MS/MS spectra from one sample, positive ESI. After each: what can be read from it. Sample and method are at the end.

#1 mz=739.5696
[56.0490,32], [71.0722,85], [86.0956,579] = C5H12N+, [146.9806,547] = C2H5NaO4P+, [184.0725,86], [212.2382,33], [236.1467,38], [264.2671,108] = C18H34N+, [265.2713,51], [294.2791,30]
[516.5103,41] = C35H66NO+, [556.5043,999] = C37H66NO2+, [591.0527,30], [680.4959,443] = C37H72NNaO6P+ (C3H9N lost), [739.5731,62] = C40H81N2NaO6P+ precursor
Call: Likely formula C40H81N2O6P ([M+Na]+, ion C40H81N2NaO6P+). Likely class: Sphingolipids. Observed at 13.1 min.

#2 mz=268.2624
[55.0539,35] = C4H7+, [57.0693,271] = C4H9+, [58.0645,69] = C3H8N+, [67.0536,35] = C5H7+, [69.0691,65] = C5H9+, [71.0848,125] = C5H11+, [81.0691,59] = C6H9+, [83.0847,48] = C6H11+, [85.1004,101] = C6H13+, [95.0846,86] = C7H11+
[105.0687,25] = C8H9+, [109.1001,41] = C8H13+, [125.0589,22], [136.0608,61], [183.9929,23], [205.0844,29], [211.2051,33], [268.2623,999] = C17H34NO+ precursor
Call: Ion formula C17H34NO+; adduct and structure open. Observed at 12.7 min.

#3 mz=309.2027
[51.0676,43], [55.0538,91] = C4H7+, [57.0695,81] = C4H9+, [69.0693,142] = C5H9+, [81.0693,58] = C6H9+, [95.0851,56] = C7H11+, [111.0409,44] = C4H8NaO2+, [111.1160,53] = C8H15+, [187.2093,36], [221.1503,81] = C12H22NaO2+ (C4H8O2 lost)
[243.9044,62], [309.2024,999] = C16H30NaO4+ precursor
Call: C16H30O4, seen as [M+Na]+; assigned to 2,2,4-Trimethyl-1,3-pentadienol diisobutyrate, CC(C)C(=O)OCC(C)(C)C(OC(=O)C(C)C)C(C)C. Likely class: Carboxylic acids and derivatives. Observed at 13.9 min.
Structure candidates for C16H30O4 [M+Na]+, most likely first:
  2,2,4-Trimethyl-1,3-pentadienol diisobutyrate, CC(C)C(=O)OCC(C)(C)C(OC(=O)C(C)C)C(C)C: 97%
  something else: 3%

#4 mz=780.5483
[60.0803,32], [86.0957,199] = C5H12N+, [124.9991,90] = C2H6O4P+, [146.9810,134], [184.0726,999] = C5H15NO4P+, [599.4929,32]
Call: Ion formula C44H79NO8P+; adduct and structure open. Likely class: Glycerophospholipids. Observed at 13.5 min.

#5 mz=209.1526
[55.0537,52] = C4H7+, [57.0694,110] = C4H9+, [67.0536,38] = C5H7+, [69.0693,47] = C5H9+, [79.0536,31] = C6H7+, [81.0691,61] = C6H9+, [83.0846,26] = C6H11+, [84.9589,78], [91.0535,37] = C7H7+, [93.0691,67] = C7H9+
[95.0846,44] = C7H11+, [107.0846,73] = C8H11+, [109.1004,31] = C8H13+, [121.0642,25] = C8H9O+ (C5H12O lost), [121.1002,50] = C9H13+ (C4H8O2 lost), [123.1160,28] = C9H15+ (C4H6O2 lost), [135.0796,46] = C9H11O+ (C4H10O lost), [166.0762,27], [177.0539,43], [179.1055,68] = C11H15O2+ (C2H6 lost)
[194.1292,157] = C12H18O2+•, [209.1527,999] = C13H21O2+ precursor
Call: Likely formula C13H20O2 ([M+H]+, ion C13H21O2+). Observed at 12.7 min.

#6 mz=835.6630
[60.0803,84] = C3H10N+, [67.0539,73] = C5H7+, [71.0724,123], [79.0534,53] = C6H7+, [86.0957,999] = C5H12N+, [124.9993,90], [146.9808,654] = C2H5NaO4P+, [184.0724,789], [185.0758,210], [186.0773,151]
[652.5967,818], [760.9083,74], [776.5848,236] = C44H84NNaO6P+ (C3H9N lost)
Call: Likely formula C47H93N2O6P ([M+Na]+, ion C47H93N2NaO6P+). Likely class: Sphingolipids. Observed at 13.3 min.

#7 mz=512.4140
[57.0695,43] = C4H9+, [85.1009,36], [89.0590,999] = C4H9O2+, [133.0850,747] = C6H13O3+, [177.1113,179] = C8H17O4+, [221.1373,35], [239.1481,47] = C10H23O6+, [327.2000,341] = C14H31O8+
Call: Likely formula C26H54O8 ([M+NH4]+, ion C26H58NO8+). Likely class: Organooxygen compounds. Observed at 13.2 min.
Structure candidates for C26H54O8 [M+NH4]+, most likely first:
  Dodecylheptaglycol, CCCCCCCCCCCCOCCOCCOCCOCCOCCOCCOCCO: 30%
  CCCCCCCCCCC(C)OCCOCCOCCOCCOCCOCCOCCO (in silico): 5%
  something else: 65%

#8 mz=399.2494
[55.0538,275] = C4H7+, [57.0695,999] = C4H9+, [59.0488,61] = C3H7O+, [69.0694,59], [71.0851,87], [81.0692,90], [83.0847,260] = C6H11+, [86.0959,74], [95.0850,80], [98.9834,122] = H4O4P+
[101.0954,357] = C6H13O+, [124.9990,63] = C2H6O4P+, [143.0095,96] = C2H8O5P+, [161.0286,86], [199.0720,453] = C6H16O5P+, [227.8620,48], [243.0980,66] = C8H20O6P+, [296.2956,78], [299.1625,100], [367.1915,101]
Call: Tri(butoxyethyl)phosphate, C18H39O7P, [M+H]+, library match (level 2). SMILES CCCCOCCOP(=O)(OCCOCCCC)OCCOCCCC Stereochemistry is not determined. (Organic phosphoric acids and derivatives). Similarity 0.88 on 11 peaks. Observed at 12.9 min.

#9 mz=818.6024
[60.0803,36], [71.0723,31], [86.0957,199] = C5H12N+, [124.9991,103] = C2H6O4P+, [146.9807,39], [184.0726,999] = C5H15NO4P+, [185.0762,46]
Call: Likely formula C48H84NO7P ([M+H]+, ion C48H85NO7P+). Likely class: Glycerophospholipids. Observed at 14.4 min.

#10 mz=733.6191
[60.0803,34], [86.0958,131] = C5H12N+, [124.9991,73] = C2H6O4P+, [146.9812,40], [184.0726,999] = C5H15NO4P+, [185.0759,238], [186.0774,104]
Call: Likely formula C41H85N2O6P ([M+H]+, ion C41H86N2O6P+). Likely class: Sphingolipids. Observed at 15.5 min.

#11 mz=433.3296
[57.0694,654] = C4H9+, [71.0849,999] = C5H11+, [85.1004,635] = C6H13+, [149.0223,581] = C8H5O3+
Call: Ion formula C27H45O4+; adduct and structure open. Likely class: Benzene and substituted derivatives. Observed at 15.5 min.

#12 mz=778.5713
[55.0539,53] = C4H7+, [67.0536,101] = C5H7+, [69.0693,66] = C5H9+, [79.0535,94] = C6H7+, [81.0692,107] = C6H9+, [86.0956,138] = C5H12N+, [91.0535,72] = C7H7+, [93.0692,114] = C7H9+, [95.0849,105] = C7H11+, [104.1060,49] = C5H14NO+
[105.0694,53] = C8H9+, [107.0850,39], [119.0848,64] = C9H11+, [121.1006,44] = C9H13+, [124.9988,66] = C2H6O4P+, [145.1000,44] = C11H13+, [146.9812,73], [184.0723,999] = C5H15NO4P+, [264.2661,58] = C18H34N+, [294.3142,66] = C20H40N+
[387.2888,322] = C28H37N+•, [392.2916,95] = C27H38NO+
Call: Ion formula C45H81NO7P+; adduct and structure open. Likely class: Glycerophospholipids. Observed at 14.2 min.

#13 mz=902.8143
[55.0538,246] = C4H7+, [57.0695,161] = C4H9+, [67.0536,223] = C5H7+, [69.0693,284] = C5H9+, [71.0851,77] = C5H11+, [81.0693,363] = C6H9+, [83.0848,224] = C6H11+, [86.0957,208] = C5H12N+, [93.0692,142] = C7H9+, [95.0849,296] = C7H11+
[97.1005,177] = C7H13+, [107.0848,58] = C8H11+, [109.1004,121] = C8H13+, [111.1164,72] = C8H15+, [121.1007,135] = C9H13+, [124.9991,92], [135.1162,136] = C10H15+, [149.1308,58] = C11H17+, [184.0724,999] = C9H12O4+•, [265.2507,103] = C18H33O+
[603.5306,299] = C39H71O4+, [620.1145,62]
Call: The ion is best explained as C57H108NO6+. Observed at 15.2 min.

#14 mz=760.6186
[60.0803,36], [86.0957,139] = C5H12N+, [124.9990,81] = C2H6O4P+, [184.0725,999] = C5H15NO4P+, [185.0758,126], [186.0770,51]
Call: Level 3: PC O-35:1 | C43H86NO7P | [M+H]+. Observed at 14.2 min.

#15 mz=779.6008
[57.0693,97] = C4H9+, [67.0536,80] = C5H7+, [69.0692,74] = C5H9+, [71.0723,136], [71.0848,63] = C5H11+, [72.0801,68] = C4H10N+, [81.0691,98] = C6H9+, [83.0847,78] = C6H11+, [86.0956,999] = C5H12N+, [95.0846,121] = C7H11+
[104.1061,144] = C5H14NO+, [109.1002,59] = C8H13+, [124.9987,128], [146.9806,184] = C2H5NaO4P+, [163.0143,177], [184.0722,90], [198.9666,86], [216.9770,65], [478.3270,256] = C24H49NO6P+, [504.3426,302] = C26H51NO6P+
[596.5349,297], [720.5270,83] = C40H76NNaO6P+ (C3H9N lost)
Call: Lipid SM 38:2;O2 (C43H85N2O6P, [M+Na]+); chains and positions are not fixed. Another ion of the same compound would help confirm this. Observed at 15.0 min.

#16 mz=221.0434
[55.0539,109], [67.0537,105], [69.0693,90], [81.0693,117], [91.0536,162] = C7H7+, [93.0692,120], [95.0486,142], [95.0849,141], [105.0692,134] = C8H9+, [109.0277,128] = C6H5O2+
[119.0485,83] = C8H7O+, [119.0847,127], [121.1003,81], [133.1004,92], [137.0226,122] = C7H5O3+ (C4H4O2 lost), [147.0796,82], [161.1317,114], [165.0177,317] = C8H5O4+ (C3H4O lost), [175.0383,156] = C10H7O3+ (CH2O2 lost), [193.0125,999] = C9H5O5+ (C2H4 lost)
[193.0489,274] = C10H9O4+ (CO lost), [221.0439,148] = C11H9O5+ precursor
Call: Ion formula C11H9O5+; adduct and structure open. Observed at 12.7 min.

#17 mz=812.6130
[60.0803,32], [86.0957,155] = C5H12N+, [124.9991,82] = C2H6O4P+, [184.0726,999] = C5H15NO4P+, [185.0759,102]
Call: Lipid PC 38:3 (C46H86NO8P, [M+H]+); chains and positions are not fixed. Observed at 13.7 min.

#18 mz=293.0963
[123.0232,999] = C7H4FO+, [149.0223,44], [197.0588,132] = C13H9O2+ (C6H5F lost), [293.0961,164] = C19H14FO2+ precursor
Call: Likely formula C19H13FO2 ([M+H]+, ion C19H14FO2+). Likely class: Benzene and substituted derivatives. Observed at 12.9 min.
Structure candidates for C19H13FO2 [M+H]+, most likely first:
  (2-fluorophenyl)-(4-phenoxyphenyl)methanone, O=C(c1ccc(Oc2ccccc2)cc1)c1ccccc1F: 13%
  (4-fluorophenyl)-(4-phenoxyphenyl)methanone, O=C(c1ccc(F)cc1)c1ccc(Oc2ccccc2)cc1: 5%
  something else: 82%

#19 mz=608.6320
[55.0539,32], [57.0693,61] = C4H9+, [69.0692,63] = C5H9+, [71.0849,38], [83.0846,53] = C6H11+, [97.1004,52] = C7H13+, [268.2987,999] = C18H38N+, [286.3090,112] = C18H40NO+, [340.3562,293], [590.6221,160]
Call: Likely formula C40H81NO2 ([M+H]+, ion C40H82NO2+). Observed at 15.5 min.
Structure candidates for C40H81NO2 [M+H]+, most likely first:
  N-[(2S,3R)-3-hydroxyoctadecan-2-yl]docosanamide, CCCCCCCCCCCCCCCCCCCCCC(=O)NC(C)C(O)CCCCCCCCCCCCCCC: 30%
  something else: 70%

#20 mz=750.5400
[55.0538,225], [67.0537,590] = C5H7+, [69.0693,203], [79.0536,444] = C6H7+, [81.0692,571] = C6H9+, [91.0535,513] = C7H7+, [93.0692,515] = C7H9+, [95.0847,469] = C7H11+, [105.0692,381] = C8H9+, [107.0848,277] = C8H11+
[109.1003,207] = C8H13+, [119.0847,425] = C9H11+, [121.1003,239] = C9H13+, [129.0536,202] = C6H9O3+, [133.0999,246] = C10H13+, [147.1159,194], [184.0725,290], [203.1783,229] = C15H23+, [292.2990,301], [361.2724,999]
[387.2884,574] = C28H37N+•, [390.2762,419] = C27H36NO+
Call: C43H76NO7P, [M+H]+: PE O-38:6 or an isomer (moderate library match). Sum composition; the individual chains are not resolved. Compound class: ether phosphatidylethanolamine. Observed at 14.9 min.

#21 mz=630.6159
[57.0695,54] = C4H9+, [67.0537,49] = C5H7+, [69.0693,40] = C5H9+, [71.0849,34], [81.0691,53] = C6H9+, [82.0645,47] = C5H8N+, [83.0848,31], [93.0690,38], [95.0846,63] = C7H11+, [121.1001,38]
[250.2522,93], [262.2520,999] = C18H32N+, [264.2676,277] = C18H34N+, [280.2622,140] = C18H34NO+, [282.2786,38], [311.1883,52], [339.2200,53], [612.6064,32]
Call: Likely formula C42H81NO3 ([M+H-H2O]+, ion C42H80NO2+). Observed at 13.0 min.

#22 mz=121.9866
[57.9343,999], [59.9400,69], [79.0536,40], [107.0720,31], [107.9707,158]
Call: Not annotated. Observed at 14.7 min.

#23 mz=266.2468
[55.0539,78] = C4H7+, [57.0696,67] = C4H9+, [67.0537,40] = C5H7+, [69.0694,89] = C5H9+, [81.0693,68] = C6H9+, [84.9594,42], [93.0691,45] = C7H9+, [95.0854,38] = C7H11+, [97.0643,39] = C6H9O+, [107.0844,43] = C8H11+
[122.0956,80] = C8H12N+, [126.0905,228] = C7H12NO+, [266.2469,999] = C17H32NO+ precursor
Call: Ion formula C17H32NO+; adduct and structure open. Observed at 13.1 min.

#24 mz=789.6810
[86.0957,226] = C5H12N+, [124.9990,78] = C2H6O4P+, [146.9810,125], [184.0726,999] = C5H15NO4P+, [185.0758,67]
Call: Likely formula C45H93N2O6P ([M+H]+, ion C45H94N2O6P+). Likely class: Sphingolipids. Observed at 14.5 min.

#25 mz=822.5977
[60.0802,33], [71.0723,33], [86.0957,258] = C5H12N+, [124.9991,97] = C2H6O4P+, [146.9809,72], [184.0726,999] = C5H15NO4P+, [185.0758,158], [186.0771,63], [641.6038,72] = C40H81O5+
Call: Ion formula probably C47H85NO8P+. Observed at 15.0 min.

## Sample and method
Acquired on: Orbitrap Fusion Lumos
Method: C18 HSS T3, positive mode
Run type: blank
Data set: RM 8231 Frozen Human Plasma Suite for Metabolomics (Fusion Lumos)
